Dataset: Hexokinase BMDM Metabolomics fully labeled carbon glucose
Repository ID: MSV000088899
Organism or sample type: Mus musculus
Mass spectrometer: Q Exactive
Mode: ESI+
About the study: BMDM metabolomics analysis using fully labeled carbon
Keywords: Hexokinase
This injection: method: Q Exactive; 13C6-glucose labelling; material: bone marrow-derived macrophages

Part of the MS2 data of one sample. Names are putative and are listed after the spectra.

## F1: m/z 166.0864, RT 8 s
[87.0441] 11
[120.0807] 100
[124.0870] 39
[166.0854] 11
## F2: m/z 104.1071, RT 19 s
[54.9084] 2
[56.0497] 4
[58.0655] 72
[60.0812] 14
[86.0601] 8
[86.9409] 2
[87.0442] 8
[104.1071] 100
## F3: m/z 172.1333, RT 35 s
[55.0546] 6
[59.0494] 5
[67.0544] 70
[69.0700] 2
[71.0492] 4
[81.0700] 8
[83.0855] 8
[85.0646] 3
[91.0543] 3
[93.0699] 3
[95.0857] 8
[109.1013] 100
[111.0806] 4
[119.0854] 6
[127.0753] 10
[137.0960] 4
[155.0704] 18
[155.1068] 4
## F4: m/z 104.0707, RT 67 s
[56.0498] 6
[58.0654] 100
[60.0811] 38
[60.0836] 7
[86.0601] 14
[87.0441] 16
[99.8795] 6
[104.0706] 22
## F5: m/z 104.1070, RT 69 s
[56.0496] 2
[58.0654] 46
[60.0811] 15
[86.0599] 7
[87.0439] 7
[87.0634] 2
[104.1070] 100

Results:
F1 (166.0864): Ion C9H12NO2+, likely [M+H]+ of C9H11NO2; structure open.
Annotated peaks: 166.0854 C9H12NO2+ precursor; 120.0807 C8H10N+ (CH2O2 lost); 87.0441 C4H7O2+ (C5H5N lost)
Possible structures for C9H11NO2 [M+H]+ (probability): Phenylalanine, NC(Cc1ccccc1)C(=O)O, p=11%; not listed, p=89%
F2 (104.1071): The ion is C5H14NO+. Class: Organonitrogen compounds.
Annotated peaks: 104.1071 C5H14NO+ precursor; 60.0812 C3H10N+ (C2H4O lost); 58.0655 C3H8N+ (C2H6O lost); 56.0497 C3H6N+ (C2H8O lost)
F3 (172.1333): The ion is C9H18NO2+.
Annotated peaks: 155.1068 C9H15O2+ (NH3 lost); 137.0960 C9H13O+ (H2O + NH3 lost); 127.0753 C7H11O2+ (C2H7N lost); 119.0854 C9H11+ (2 H2O + NH3 lost); 109.1013 C8H13+ (CH5NO2 lost); 95.0857 C7H11+ (C2H7NO2 lost); 83.0855 C6H11+ (C3H7NO2 lost); 81.0700 C6H9+ (C3H9NO2 lost); 71.0492 C4H7O+ (C5H11NO lost); 67.0544 C5H7+ (C4H11NO2 lost); 59.0494 C3H7O+ (C6H11NO lost); 55.0546 C4H7+ (C5H11NO2 lost)
F4 (104.0707): The ion is C4H10NO2+.
Annotated peaks: 104.0706 C4H10NO2+ precursor; 87.0441 C4H7O2+ (NH3 lost); 86.0601 C4H8NO+ (H2O lost); 60.0811 C3H10N+ (CO2 lost); 58.0654 C3H8N+ (CH2O2 lost); 56.0498 C3H6N+ (CH4O2 lost)
F5 (104.1070): The ion is C5H14NO+.
Annotated peaks: 104.1070 C5H14NO+ precursor; 60.0811 C3H10N+ (C2H4O lost); 58.0654 C3H8N+ (C2H6O lost); 56.0496 C3H6N+ (C2H8O lost)
